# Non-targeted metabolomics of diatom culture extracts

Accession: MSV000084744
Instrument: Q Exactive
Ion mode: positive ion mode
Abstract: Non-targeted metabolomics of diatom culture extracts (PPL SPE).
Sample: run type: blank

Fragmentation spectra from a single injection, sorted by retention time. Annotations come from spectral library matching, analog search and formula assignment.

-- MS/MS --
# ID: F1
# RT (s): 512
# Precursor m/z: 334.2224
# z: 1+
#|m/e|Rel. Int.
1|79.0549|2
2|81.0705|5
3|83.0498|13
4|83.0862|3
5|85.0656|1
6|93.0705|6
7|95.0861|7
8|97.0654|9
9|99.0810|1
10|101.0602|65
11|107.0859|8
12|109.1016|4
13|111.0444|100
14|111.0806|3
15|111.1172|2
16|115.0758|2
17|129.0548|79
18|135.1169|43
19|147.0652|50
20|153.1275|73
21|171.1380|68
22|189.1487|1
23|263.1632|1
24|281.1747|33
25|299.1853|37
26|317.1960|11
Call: Likely formula C16H28O6 ([M+NH4]+, ion C16H32NO6+). Estimated probability 0.99.
Possible structures for C16H28O6 [M+NH4]+ (probability): O=C(O)CCCCCCCCCOC(=O)CCCCC(=O)O (in silico): 0.17 | not listed: 0.83
Peaks: 317.1960 C16H29O6+ loss of NH3 | 281.1747 C16H25O4+ loss of 2 H2O + NH3 | 171.1380 C10H19O2+ | 153.1275 C10H17O+ | 147.0652 C6H11O4+ | 135.1169 C10H15+ | 129.0548 C6H9O3+ | 111.0444 C6H7O2+ | 109.1016 C8H13+ | 107.0859 C8H11+ | 101.0602 C5H9O2+ | 97.0654 C6H9O+ | 95.0861 C7H11+ | 93.0705 C7H9+ | 83.0498 C5H7O+ | 81.0705 C6H9+

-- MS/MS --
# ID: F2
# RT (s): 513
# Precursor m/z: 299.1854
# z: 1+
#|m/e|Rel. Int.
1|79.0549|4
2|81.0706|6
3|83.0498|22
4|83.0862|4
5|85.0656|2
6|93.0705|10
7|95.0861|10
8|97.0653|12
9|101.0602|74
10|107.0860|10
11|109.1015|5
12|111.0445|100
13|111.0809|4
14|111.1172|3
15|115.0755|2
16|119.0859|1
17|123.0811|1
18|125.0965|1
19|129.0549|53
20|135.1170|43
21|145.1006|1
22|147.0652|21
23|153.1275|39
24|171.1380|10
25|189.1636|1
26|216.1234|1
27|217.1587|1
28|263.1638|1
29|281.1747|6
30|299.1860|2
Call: Composition C16H27O5+; not identified further. Estimated probability 1.00. Possibly an in-source product of F1.
Peaks: 299.1860 C16H27O5+ (precursor) | 171.1380 C10H19O2+ | 153.1275 C10H17O+ | 147.0652 C6H11O4+ | 135.1170 C10H15+ | 129.0549 C6H9O3+ | 111.0809 C7H11O+ | 111.0445 C6H7O2+ | 109.1015 C8H13+ | 107.0860 C8H11+ | 101.0602 C5H9O2+ | 97.0653 C6H9O+ | 95.0861 C7H11+ | 93.0705 C7H9+ | 83.0862 C6H11+ | 83.0498 C5H7O+ | 81.0706 C6H9+ | 79.0549 C6H7+

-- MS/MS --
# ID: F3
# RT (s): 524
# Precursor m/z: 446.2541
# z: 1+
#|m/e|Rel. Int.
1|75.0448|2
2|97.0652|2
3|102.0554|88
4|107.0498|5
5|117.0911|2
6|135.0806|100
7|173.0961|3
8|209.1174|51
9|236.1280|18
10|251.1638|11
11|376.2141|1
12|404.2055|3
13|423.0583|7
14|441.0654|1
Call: Likely formula C25H35NO6 ([M+H]+, ion C25H36NO6+). Class: Benzene and substituted derivatives. Estimated probability 0.90.
Peaks: 236.1280 C13H18NO3+ | 209.1174 C12H17O3+ | 135.0806 C9H11O+ | 107.0498 C7H7O+ | 102.0554 C4H8NO2+

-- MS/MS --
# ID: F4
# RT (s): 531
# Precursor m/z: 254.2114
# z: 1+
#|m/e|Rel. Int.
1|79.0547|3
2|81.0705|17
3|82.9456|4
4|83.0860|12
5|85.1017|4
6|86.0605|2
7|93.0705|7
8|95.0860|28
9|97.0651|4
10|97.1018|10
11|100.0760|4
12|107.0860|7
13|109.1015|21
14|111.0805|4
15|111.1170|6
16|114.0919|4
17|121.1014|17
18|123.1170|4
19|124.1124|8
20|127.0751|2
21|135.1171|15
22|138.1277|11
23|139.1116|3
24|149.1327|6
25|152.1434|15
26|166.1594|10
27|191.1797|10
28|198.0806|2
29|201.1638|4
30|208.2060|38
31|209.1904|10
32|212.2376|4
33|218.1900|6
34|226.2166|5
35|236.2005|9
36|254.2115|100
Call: Composition C15H28NO2+; not identified further. Estimated probability 0.99.
Peaks: 254.2115 C15H28NO2+ (precursor) | 226.2166 C14H28NO+ loss of CO | 209.1904 C14H25O+ loss of CH3NO | 208.2060 C14H26N+ loss of CH2O2 | 201.1638 C15H21+ loss of 2 H2O + NH3 | 191.1797 C14H23+ loss of CH5NO2 | 166.1594 C11H20N+ loss of C4H8O2 | 152.1434 C10H18N+ | 149.1327 C11H17+ | 139.1116 C9H15O+ | 138.1277 C9H16N+ | 135.1171 C10H15+ | 127.0751 C7H11O2+ | 124.1124 C8H14N+ | 123.1170 C9H15+ | 121.1014 C9H13+ | 114.0919 C6H12NO+ | 111.1170 C8H15+ | 111.0805 C7H11O+ | 109.1015 C8H13+ | 107.0860 C8H11+ | 100.0760 C5H10NO+ | 97.1018 C7H13+ | 97.0651 C6H9O+ | 95.0860 C7H11+ | 93.0705 C7H9+ | 86.0605 C4H8NO+ | 85.1017 C6H13+ | 83.0860 C6H11+ | 81.0705 C6H9+ | 79.0547 C6H7+

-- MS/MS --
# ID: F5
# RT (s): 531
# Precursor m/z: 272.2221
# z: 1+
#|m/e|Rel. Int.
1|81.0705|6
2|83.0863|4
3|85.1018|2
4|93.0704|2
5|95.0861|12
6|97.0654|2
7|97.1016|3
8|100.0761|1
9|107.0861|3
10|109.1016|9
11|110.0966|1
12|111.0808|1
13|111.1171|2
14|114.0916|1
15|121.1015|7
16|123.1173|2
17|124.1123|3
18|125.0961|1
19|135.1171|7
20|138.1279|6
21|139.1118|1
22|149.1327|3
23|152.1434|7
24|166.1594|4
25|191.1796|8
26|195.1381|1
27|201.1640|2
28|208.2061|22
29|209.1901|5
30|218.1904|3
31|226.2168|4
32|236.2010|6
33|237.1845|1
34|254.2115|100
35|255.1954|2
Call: Likely formula C15H29NO3 ([M+H]+, ion C15H30NO3+). Estimated probability 0.98.
Possible structures for C15H29NO3 [M+H]+ (probability): 15-amino-15-oxopentadecanoic acid, NC(=O)CCCCCCCCCCCCCC(=O)O (in silico): 0.16 | not listed: 0.84
Peaks: 254.2115 C15H28NO2+ loss of H2O | 236.2010 C15H26NO+ loss of 2 H2O | 226.2168 C14H28NO+ loss of CH2O2 | 209.1901 C14H25O+ loss of CH5NO2 | 208.2061 C14H26N+ loss of CH2O2 + H2O | 191.1796 C14H23+ loss of CH7NO3 | 152.1434 C10H18N+ | 138.1279 C9H16N+ | 135.1171 C10H15+ | 121.1015 C9H13+ | 109.1016 C8H13+ | 95.0861 C7H11+ | 81.0705 C6H9+

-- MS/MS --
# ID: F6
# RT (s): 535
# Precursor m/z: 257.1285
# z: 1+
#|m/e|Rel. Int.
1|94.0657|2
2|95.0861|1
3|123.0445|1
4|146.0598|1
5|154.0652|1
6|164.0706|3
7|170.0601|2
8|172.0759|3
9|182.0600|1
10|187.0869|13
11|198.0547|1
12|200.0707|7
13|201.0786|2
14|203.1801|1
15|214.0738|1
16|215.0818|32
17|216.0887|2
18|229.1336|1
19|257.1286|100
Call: [M+H]+, C15H16N2O2, CC(C)NC1=CC(=O)C(Nc2ccccc2)=CC1=O, IPPD-Q [level 2].
Peaks: 257.1286 C15H17N2O2+ (precursor) | 229.1336 C14H17N2O+ loss of CO | 215.0818 C12H11N2O2+ loss of C3H6 | 200.0707 C12H10NO2+ (*C1=CC(=O)C(Nc2ccccc2)=CC1=O) | 198.0547 C12H8NO2+ (*C1=CC(=O)C(Nc2ccccc2)=CC1=O) | 187.0869 C11H11N2O+ loss of C4H6O | 182.0600 C12H8NO+ loss of C3H9NO | 172.0759 C11H10NO+ loss of C4H7NO | 170.0601 C11H8NO+ loss of C4H9NO | 164.0706 C9H10NO2+ (*C1=CC(=O)C(NC(C)C)=CC1=O) | 154.0652 C11H8N+ | 146.0598 C9H8NO+ | 123.0445 C7H7O2+ | 94.0657 C6H8N+ (*Nc1ccccc1)

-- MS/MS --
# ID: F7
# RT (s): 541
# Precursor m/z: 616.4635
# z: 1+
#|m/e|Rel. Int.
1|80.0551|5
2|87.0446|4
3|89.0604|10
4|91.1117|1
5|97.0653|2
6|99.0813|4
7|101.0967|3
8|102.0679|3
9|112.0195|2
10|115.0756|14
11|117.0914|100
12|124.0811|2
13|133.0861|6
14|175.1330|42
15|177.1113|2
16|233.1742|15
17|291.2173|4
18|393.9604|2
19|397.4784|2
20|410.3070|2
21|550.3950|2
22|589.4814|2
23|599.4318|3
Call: [M+NH4]+ of C30H62O11: PPG (10), CC(O)COC(C)COC(C)COC(C)COC(C)COC(C)COC(C)COC(C)COC(C)COC(C)CO, or an isomer much like it. Class: Organooxygen compounds. Estimated probability 0.93.
Possible structures for C30H62O11 [M+NH4]+ (probability): PPG (10), CC(O)COC(C)COC(C)COC(C)COC(C)COC(C)COC(C)COC(C)COC(C)COC(C)CO: 0.47 | CC(O)COC(C)COC(C)COC(C)COC(C)COCC(C)OCC(C)OCC(C)OCC(C)OCC(C)O: 0.10 | not listed: 0.43
Peaks: 291.2173 C15H31O5+ | 175.1330 C9H19O3+ | 133.0861 C6H13O3+ | 117.0914 C6H13O2+ | 115.0756 C6H11O2+ | 89.0604 C4H9O2+

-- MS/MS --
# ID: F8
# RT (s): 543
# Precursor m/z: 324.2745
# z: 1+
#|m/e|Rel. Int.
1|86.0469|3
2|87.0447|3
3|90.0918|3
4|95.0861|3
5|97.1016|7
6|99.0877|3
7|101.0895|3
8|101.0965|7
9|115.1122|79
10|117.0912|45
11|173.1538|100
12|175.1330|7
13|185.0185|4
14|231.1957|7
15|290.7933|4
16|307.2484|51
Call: Likely formula C16H34O5 ([M+NH4]+, ion C16H38NO5+). Class: Organooxygen compounds. Estimated probability 0.99.
Possible structures for C16H34O5 [M+NH4]+ (probability): CCCCOCC(C)OCC(C)OCC(C)OCC(C)O: 0.45 | 3-[3-[3-(3-butoxypropoxy)propoxy]propoxy]propan-1-ol, CCCCOCCCOCCCOCCCOCCCO: 0.16 | 2-[2-[2-(2-butoxypropoxy)propoxy]propoxy]propan-1-ol, CCCCOC(C)COC(C)COC(C)COC(C)CO: 0.04 | not listed: 0.35
Peaks: 307.2484 C16H35O5+ loss of NH3 | 231.1957 C13H27O3+ loss of C3H11NO2 | 175.1330 C9H19O3+ | 173.1538 C10H21O2+ | 117.0912 C6H13O2+ | 115.1122 C7H15O+ | 101.0965 C6H13O+ | 97.1016 C7H13+

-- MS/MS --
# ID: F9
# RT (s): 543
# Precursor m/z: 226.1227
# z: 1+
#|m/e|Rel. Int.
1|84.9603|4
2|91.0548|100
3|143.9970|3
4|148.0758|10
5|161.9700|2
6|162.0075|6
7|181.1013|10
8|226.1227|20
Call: Composition C15H16NO+; not identified further. Estimated probability 1.00.
Peaks: 226.1227 C15H16NO+ (precursor) | 181.1013 C14H13+ loss of CH3NO | 148.0758 C9H10NO+ loss of C6H6 | 91.0548 C7H7+

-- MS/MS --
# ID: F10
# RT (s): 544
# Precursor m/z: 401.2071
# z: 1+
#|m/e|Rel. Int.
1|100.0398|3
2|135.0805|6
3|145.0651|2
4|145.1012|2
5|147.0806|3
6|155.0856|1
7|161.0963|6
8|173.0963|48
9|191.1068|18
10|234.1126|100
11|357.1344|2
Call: Likely formula C22H28N2O5 ([M+H]+, ion C22H29N2O5+). Estimated probability 0.88.
Possible structures for C22H28N2O5 [M+H]+ (probability): CC(Cc1ccc(OCC2CNC(=O)O2)cc1)NCC(O)COc1ccccc1 (in silico): 0.20 | not listed: 0.80
Peaks: 234.1126 C13H16NO3+ | 191.1068 C12H15O2+ | 173.0963 C12H13O+ | 161.0963 C11H13O+ | 135.0805 C9H11O+

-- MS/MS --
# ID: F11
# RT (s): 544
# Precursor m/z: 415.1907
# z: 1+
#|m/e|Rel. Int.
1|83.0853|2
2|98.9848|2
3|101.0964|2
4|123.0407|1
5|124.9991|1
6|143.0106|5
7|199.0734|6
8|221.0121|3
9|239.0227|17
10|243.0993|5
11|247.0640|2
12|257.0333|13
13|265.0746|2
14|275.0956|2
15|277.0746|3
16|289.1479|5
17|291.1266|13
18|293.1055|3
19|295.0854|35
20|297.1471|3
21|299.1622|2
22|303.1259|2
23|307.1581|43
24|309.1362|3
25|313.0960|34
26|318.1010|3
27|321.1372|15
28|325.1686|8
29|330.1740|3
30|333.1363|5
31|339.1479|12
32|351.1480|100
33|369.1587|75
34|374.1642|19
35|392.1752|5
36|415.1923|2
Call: No confident match or formula.

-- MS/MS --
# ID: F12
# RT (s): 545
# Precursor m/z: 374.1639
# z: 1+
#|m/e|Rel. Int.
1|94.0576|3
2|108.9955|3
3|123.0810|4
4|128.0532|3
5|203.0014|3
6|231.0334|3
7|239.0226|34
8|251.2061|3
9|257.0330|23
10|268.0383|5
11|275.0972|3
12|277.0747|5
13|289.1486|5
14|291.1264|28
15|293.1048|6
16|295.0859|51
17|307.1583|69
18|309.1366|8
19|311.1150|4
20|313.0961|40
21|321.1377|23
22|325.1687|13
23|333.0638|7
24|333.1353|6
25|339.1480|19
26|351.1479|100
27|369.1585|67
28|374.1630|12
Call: Unknown.

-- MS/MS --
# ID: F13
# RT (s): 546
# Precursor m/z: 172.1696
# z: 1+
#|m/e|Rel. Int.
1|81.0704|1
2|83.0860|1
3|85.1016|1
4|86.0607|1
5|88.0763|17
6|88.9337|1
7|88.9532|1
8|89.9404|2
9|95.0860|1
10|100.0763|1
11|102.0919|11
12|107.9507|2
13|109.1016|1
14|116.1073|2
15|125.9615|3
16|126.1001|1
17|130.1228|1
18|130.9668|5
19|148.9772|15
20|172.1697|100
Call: Likely formula C10H21NO ([M+H]+, ion C10H22NO+). Estimated probability 0.99.
Possible structures for C10H21NO [M+H]+ (probability): Decanamide, CCCCCCCCCC(N)=O: 0.12 | N,N-Dimethyloctanamide, CCCCCCCC(=O)N(C)C: 0.07 | not listed: 0.81
Peaks: 172.1697 C10H22NO+ (precursor) | 116.1073 C6H14NO+ loss of C4H8 | 109.1016 C8H13+ loss of C2H9NO | 102.0919 C5H12NO+ loss of C5H10 | 100.0763 C5H10NO+ loss of C5H12 | 95.0860 C7H11+ loss of C3H11NO | 88.0763 C4H10NO+ loss of C6H12 | 86.0607 C4H8NO+ loss of C6H14 | 85.1016 C6H13+ loss of C4H9NO

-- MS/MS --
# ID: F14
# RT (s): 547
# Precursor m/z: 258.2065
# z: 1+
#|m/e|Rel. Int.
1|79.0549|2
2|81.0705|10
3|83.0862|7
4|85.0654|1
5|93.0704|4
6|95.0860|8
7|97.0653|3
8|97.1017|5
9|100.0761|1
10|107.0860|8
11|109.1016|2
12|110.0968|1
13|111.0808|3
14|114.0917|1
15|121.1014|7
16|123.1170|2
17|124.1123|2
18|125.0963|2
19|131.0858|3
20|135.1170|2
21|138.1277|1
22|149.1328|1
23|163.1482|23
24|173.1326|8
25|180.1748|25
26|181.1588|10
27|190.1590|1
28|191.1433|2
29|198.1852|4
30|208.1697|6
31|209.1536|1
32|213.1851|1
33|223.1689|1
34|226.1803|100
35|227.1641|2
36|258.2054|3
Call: Likely formula C14H27NO3 ([M+H]+, ion C14H28NO3+). Class: Fatty Acyls. Estimated probability 0.99.
Possible structures for C14H27NO3 [M+H]+ (probability): COC(=O)CCCCCCCCCCCC(N)=O (in silico): 0.09 | 14-amino-14-oxotetradecanoic acid, NC(=O)CCCCCCCCCCCCC(=O)O (in silico): 0.03 | not listed: 0.88
Peaks: 258.2054 C14H28NO3+ (precursor) | 226.1803 C13H24NO2+ loss of CH4O | 208.1697 C13H22NO+ loss of CH6O2 | 181.1588 C12H21O+ loss of C2H7NO2 | 180.1748 C12H22N+ loss of C2H6O3 | 173.1326 C13H17+ loss of CH11NO3 | 163.1482 C12H19+ loss of C2H9NO3 | 121.1014 C9H13+ | 107.0860 C8H11+ | 97.1017 C7H13+ | 95.0860 C7H11+ | 83.0862 C6H11+ | 81.0705 C6H9+

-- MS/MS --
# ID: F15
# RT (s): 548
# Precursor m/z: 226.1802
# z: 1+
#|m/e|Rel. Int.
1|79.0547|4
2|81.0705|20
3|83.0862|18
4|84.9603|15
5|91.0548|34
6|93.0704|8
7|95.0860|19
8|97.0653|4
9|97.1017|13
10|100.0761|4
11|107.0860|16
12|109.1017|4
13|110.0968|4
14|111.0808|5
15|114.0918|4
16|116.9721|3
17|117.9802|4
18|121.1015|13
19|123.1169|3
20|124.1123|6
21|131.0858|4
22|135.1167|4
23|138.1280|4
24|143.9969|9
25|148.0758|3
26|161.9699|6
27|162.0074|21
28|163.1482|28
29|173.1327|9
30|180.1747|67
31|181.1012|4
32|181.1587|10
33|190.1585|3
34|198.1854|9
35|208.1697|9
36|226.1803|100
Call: Composition C13H24NO2+; not identified further. Estimated probability 1.00. Possibly an in-source product of F14.
Peaks: 226.1803 C13H24NO2+ (precursor) | 208.1697 C13H22NO+ loss of H2O | 198.1854 C12H24NO+ loss of CO | 181.1587 C12H21O+ loss of CH3NO | 180.1747 C12H22N+ loss of CH2O2 | 173.1327 C13H17+ loss of 2 H2O + NH3 | 163.1482 C12H19+ loss of CH5NO2 | 138.1280 C9H16N+ loss of C4H8O2 | 135.1167 C10H15+ loss of C3H9NO2 | 131.0858 C10H11+ loss of C3H13NO2 | 124.1123 C8H14N+ | 121.1015 C9H13+ | 114.0918 C6H12NO+ | 111.0808 C7H11O+ | 110.0968 C7H12N+ | 109.1017 C8H13+ | 107.0860 C8H11+ | 100.0761 C5H10NO+ | 97.1017 C7H13+ | 97.0653 C6H9O+ | 95.0860 C7H11+ | 93.0704 C7H9+ | 91.0548 C7H7+ | 83.0862 C6H11+ | 81.0705 C6H9+ | 79.0547 C6H7+

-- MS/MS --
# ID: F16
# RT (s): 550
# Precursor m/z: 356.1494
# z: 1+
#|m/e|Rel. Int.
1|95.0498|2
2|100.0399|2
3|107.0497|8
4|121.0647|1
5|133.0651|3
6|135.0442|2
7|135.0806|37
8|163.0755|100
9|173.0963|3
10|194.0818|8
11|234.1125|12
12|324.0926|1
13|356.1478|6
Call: Likely formula C20H21NO5 ([M+H]+, ion C20H22NO5+). Estimated probability 0.92.
Peaks: 356.1478 C20H22NO5+ (precursor) | 234.1125 C13H16NO3+ | 194.0818 C10H12NO3+ | 163.0755 C10H11O2+ | 135.0806 C9H11O+ | 107.0497 C7H7O+

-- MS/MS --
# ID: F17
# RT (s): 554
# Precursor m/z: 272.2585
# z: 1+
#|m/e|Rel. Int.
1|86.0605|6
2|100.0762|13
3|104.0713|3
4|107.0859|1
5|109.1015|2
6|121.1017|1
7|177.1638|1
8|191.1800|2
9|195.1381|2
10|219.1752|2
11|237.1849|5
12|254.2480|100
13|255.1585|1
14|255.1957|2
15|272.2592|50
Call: Likely formula C16H33NO2 ([M+H]+, ion C16H34NO2+). Estimated probability 0.79.
Possible structures for C16H33NO2 [M+H]+ (probability): CCCCCCCCCCCCN1CCOC(O)C1 (in silico): 0.11 | not listed: 0.89
Peaks: 272.2592 C16H34NO2+ (precursor) | 254.2480 C16H32NO+ loss of H2O | 100.0762 C5H10NO+ | 86.0605 C4H8NO+

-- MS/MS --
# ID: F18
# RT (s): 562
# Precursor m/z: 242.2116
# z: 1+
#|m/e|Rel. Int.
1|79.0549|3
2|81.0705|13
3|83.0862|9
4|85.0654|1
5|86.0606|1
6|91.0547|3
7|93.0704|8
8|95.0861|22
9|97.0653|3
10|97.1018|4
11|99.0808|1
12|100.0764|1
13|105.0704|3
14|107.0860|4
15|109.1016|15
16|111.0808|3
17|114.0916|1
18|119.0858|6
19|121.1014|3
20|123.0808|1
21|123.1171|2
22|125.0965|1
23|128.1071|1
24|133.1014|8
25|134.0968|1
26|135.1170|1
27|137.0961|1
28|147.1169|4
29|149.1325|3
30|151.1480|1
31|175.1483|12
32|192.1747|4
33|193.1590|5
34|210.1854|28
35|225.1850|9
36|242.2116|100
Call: Composition C14H28NO2+; not identified further. Estimated probability 1.00.
Peaks: 242.2116 C14H28NO2+ (precursor) | 225.1850 C14H25O2+ loss of NH3 | 210.1854 C13H24NO+ loss of CH4O | 193.1590 C13H21O+ loss of CH7NO | 192.1747 C13H22N+ loss of CH6O2 | 175.1483 C13H19+ loss of CH9NO2 | 149.1325 C11H17+ loss of C3H11NO2 | 147.1169 C11H15+ loss of C3H13NO2 | 133.1014 C10H13+ | 125.0965 C8H13O+ | 123.1171 C9H15+ | 121.1014 C9H13+ | 119.0858 C9H11+ | 111.0808 C7H11O+ | 109.1016 C8H13+ | 107.0860 C8H11+ | 105.0704 C8H9+ | 100.0764 C5H10NO+ | 97.1018 C7H13+ | 97.0653 C6H9O+ | 95.0861 C7H11+ | 93.0704 C7H9+ | 91.0547 C7H7+ | 85.0654 C5H9O+ | 83.0862 C6H11+ | 81.0705 C6H9+ | 79.0549 C6H7+
